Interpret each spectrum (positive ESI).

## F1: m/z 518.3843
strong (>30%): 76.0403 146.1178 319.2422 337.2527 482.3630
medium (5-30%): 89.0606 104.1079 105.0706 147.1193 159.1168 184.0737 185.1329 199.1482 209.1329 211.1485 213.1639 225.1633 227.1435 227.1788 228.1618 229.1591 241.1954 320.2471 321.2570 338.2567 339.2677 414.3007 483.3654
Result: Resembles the [M+H-H2O]+ spectrum of Val-CA (CC(C)C(NC(=O)CCC(C)C1CCC2C3C(O)CC4CC(O)CCC4(C)C3CC(O)C12C)C(=O)O, m/z 490.3527); the precursor differs by +C2H4. That gives C31H52NO5+. The scaffold is a hypothesis. Retention time: 11.9 min.
Annotated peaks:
482.3630: C31H48NO3+
241.1954: C18H25+
229.1591: C16H21O+
227.1788: C17H23+
227.1435: C16H19O+
225.1633: C17H21+
213.1639: C16H21+
211.1485: C16H19+
209.1329: C16H17+
199.1482: C15H19+
185.1329: C14H17+
159.1168: C12H15+
146.1178: C7H16NO2+

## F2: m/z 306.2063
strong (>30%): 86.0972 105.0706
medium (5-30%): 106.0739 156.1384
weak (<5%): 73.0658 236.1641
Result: Ion C18H28NO3+, likely [M+H]+ of C18H27NO3; structure open. Retention time: 11.9 min.
Annotated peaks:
236.1641: C14H22NO2+
156.1384: C9H18NO+
105.0706: C8H9+
86.0972: C5H12N+
73.0658: C4H9O+

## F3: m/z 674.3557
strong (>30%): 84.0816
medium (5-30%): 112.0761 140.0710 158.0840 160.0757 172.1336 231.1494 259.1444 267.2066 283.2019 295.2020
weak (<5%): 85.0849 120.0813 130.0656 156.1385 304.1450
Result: Ion C37H48N5O7+, likely [M+H]+ of C37H47N5O7; structure open. Likely class: Carboxylic acids and derivatives. Retention time: 11.8 min.
Annotated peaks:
304.1450: C19H18N3O+
295.2020: C16H27N2O3+
283.2019: C15H27N2O3+
267.2066: C15H27N2O2+
259.1444: C15H19N2O2+
231.1494: C14H19N2O+
172.1336: C9H18NO2+
160.0757: C10H10NO+
156.1385: C9H18NO+
140.0710: C7H10NO2+
130.0656: C9H8N+
120.0813: C8H10N+
112.0761: C6H10NO+
84.0816: C5H10N+
Candidates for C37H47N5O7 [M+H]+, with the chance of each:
COn1cc(CC2NC(=O)C(CCCCCC(=O)C(C)O)NC(=O)C3CCCCN3C(=O)C(Cc3ccccc3)NC2=O)c2ccccc21 (in silico) (0.21)
not listed (0.79)

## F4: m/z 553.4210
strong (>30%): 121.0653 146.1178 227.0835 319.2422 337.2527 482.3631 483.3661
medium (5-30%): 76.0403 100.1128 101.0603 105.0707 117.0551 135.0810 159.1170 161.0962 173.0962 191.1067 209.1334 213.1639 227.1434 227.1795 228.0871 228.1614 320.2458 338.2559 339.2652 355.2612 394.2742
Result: Ion C31H57N2O6+, likely [M+NH4]+ of C31H53NO6; structure open. Retention time: 11.9 min.
Annotated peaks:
482.3631: C31H48NO3+
355.2612: C19H35N2O4+
339.2652: C19H35N2O3+
228.1614: C12H22NO3+
227.1795: C17H23+
227.1434: C16H19O+
227.0835: C13H11N2O2+
213.1639: C16H21+
209.1334: C16H17+
191.1067: C12H15O2+
173.0962: C12H13O+
161.0962: C11H13O+
159.1170: C12H15+
146.1178: C7H16NO2+
135.0810: C9H11O+
121.0653: C8H9O+
117.0551: C5H9O3+
105.0707: C8H9+
101.0603: C5H9O2+
100.1128: C6H14N+
76.0403: C2H6NO2+

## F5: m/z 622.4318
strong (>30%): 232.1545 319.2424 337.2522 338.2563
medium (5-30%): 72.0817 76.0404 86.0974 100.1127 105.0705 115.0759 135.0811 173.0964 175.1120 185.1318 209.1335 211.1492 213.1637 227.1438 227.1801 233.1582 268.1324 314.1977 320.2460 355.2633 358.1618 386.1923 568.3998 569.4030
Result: Ion formula probably C35H60NO8+. Retention time: 11.8 min.
Annotated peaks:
568.3998: C35H54NO5+
358.1618: C17H26O8+•
355.2633: C24H35O2+
337.2522: C24H33O+
319.2424: C24H31+
314.1977: C16H28NO5+
268.1324: C14H20O5+•
232.1545: C11H22NO4+
227.1801: C17H23+
227.1438: C16H19O+
213.1637: C16H21+
211.1492: C16H19+
209.1335: C16H17+
175.1120: C12H15O+
173.0964: C12H13O+
135.0811: C9H11O+
115.0759: C6H11O2+
105.0705: C8H9+
100.1127: C6H14N+
86.0974: C5H12N+
76.0404: C2H6NO2+
72.0817: C4H10N+
Candidates, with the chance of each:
CCC(C)C(=O)OC1CCC2(C)C(C1)CC(O)C1C2CC(O)C2(C)C(C(C)CCC(=O)OC3C(=O)OCC3(C)C)CCC12 as [M+NH4]+ (0.14)
CCCC(=O)NC1C(C)OC(COC(=O)CCC(C)C2CCC3C4C(O)CC5CC(O)CCC5(C)C4CCC23C)C(O)C1O as [M+H]+ (0.03)
not listed (0.83)

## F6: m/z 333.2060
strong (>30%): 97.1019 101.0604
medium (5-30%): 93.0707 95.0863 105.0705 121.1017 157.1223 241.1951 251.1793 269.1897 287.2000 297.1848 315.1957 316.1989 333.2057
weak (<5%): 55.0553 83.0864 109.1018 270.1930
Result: Ion formula C20H29O4+; adduct and structure open. Retention time: 11.8 min.
Annotated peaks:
333.2057: C20H29O4+ (precursor)
315.1957: C20H27O3+
297.1848: C20H25O2+
287.2000: C19H27O2+
269.1897: C19H25O+
251.1793: C19H23+
241.1951: C18H25+
157.1223: C9H17O2+
121.1017: C9H13+
109.1018: C8H13+
105.0705: C8H9+
101.0604: C5H9O2+
97.1019: C7H13+
95.0863: C7H11+
93.0707: C7H9+
83.0864: C6H11+
55.0553: C4H7+

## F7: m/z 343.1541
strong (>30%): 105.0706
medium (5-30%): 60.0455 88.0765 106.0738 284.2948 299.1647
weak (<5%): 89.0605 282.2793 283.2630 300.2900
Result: Ion formula C20H23O5+; adduct and structure open. Retention time: 11.8 min.
Annotated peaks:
299.1647: C19H23O3+
105.0706: C8H9+

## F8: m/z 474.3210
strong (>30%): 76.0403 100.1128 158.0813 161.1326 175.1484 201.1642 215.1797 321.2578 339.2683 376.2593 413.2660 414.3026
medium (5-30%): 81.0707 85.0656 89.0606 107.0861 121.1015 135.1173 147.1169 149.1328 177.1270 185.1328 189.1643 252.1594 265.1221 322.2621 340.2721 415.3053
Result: Ion formula C28H44NO5+; adduct and structure open. Retention time: 11.9 min.
Annotated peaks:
414.3026: C26H40NO3+
339.2683: C24H35O+
321.2578: C24H33+
252.1594: C14H22NO3+
215.1797: C16H23+
201.1642: C15H21+
189.1643: C14H21+
185.1328: C14H17+
177.1270: C12H17O+
175.1484: C13H19+
161.1326: C12H17+
158.0813: C7H12NO3+
149.1328: C11H17+
147.1169: C11H15+
135.1173: C10H15+
121.1015: C9H13+
107.0861: C8H11+
100.1128: C6H14N+
85.0656: C5H9O+
81.0707: C6H9+
76.0403: C2H6NO2+

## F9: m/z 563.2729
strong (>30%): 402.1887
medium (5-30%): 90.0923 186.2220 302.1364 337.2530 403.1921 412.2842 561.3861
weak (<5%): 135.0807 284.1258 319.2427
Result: No confident match or formula. Retention time: 11.9 min.

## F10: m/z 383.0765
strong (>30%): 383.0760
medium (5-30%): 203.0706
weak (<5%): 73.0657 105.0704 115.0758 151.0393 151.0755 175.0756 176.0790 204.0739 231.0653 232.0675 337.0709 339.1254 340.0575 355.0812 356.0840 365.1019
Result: Ion formula probably C20H15O8+. Retention time: 11.8 min.
Annotated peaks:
383.0760: C20H15O8+ (precursor)
355.0812: C19H15O7+
337.0709: C19H13O6+
231.0653: C13H11O4+
203.0706: C12H11O3+
151.0393: C8H7O3+
105.0704: C8H9+

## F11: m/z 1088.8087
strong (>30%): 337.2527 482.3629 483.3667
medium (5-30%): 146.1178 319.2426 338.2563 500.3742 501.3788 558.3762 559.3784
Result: Ion C62H110N3O12+, likely [2M+NH4]+ of C31H53NO6; structure open. Likely class: Steroids and steroid derivatives. This ion alone may not settle the call. Retention time: 11.9 min.
Annotated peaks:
500.3742: C31H50NO4+
337.2527: C24H33O+
319.2426: C24H31+
146.1178: C7H16NO2+

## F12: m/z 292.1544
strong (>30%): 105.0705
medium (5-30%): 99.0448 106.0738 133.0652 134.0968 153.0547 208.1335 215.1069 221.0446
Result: Ion formula C16H22NO4+; adduct and structure open. Retention time: 11.8 min.
Annotated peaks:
215.1069: C14H15O2+
208.1335: C12H18NO2+
153.0547: C8H9O3+
133.0652: C9H9O+
105.0705: C8H9+
99.0448: C5H7O2+

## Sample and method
Organism: Fusarium fujikuroi
Mass spectrometer: Q Exactive
Material: culture extract
Treatment: unconditioned medium control
Medium: low-nitrogen ICI medium (6 mM NH4NO3)
Data set: Fusarium
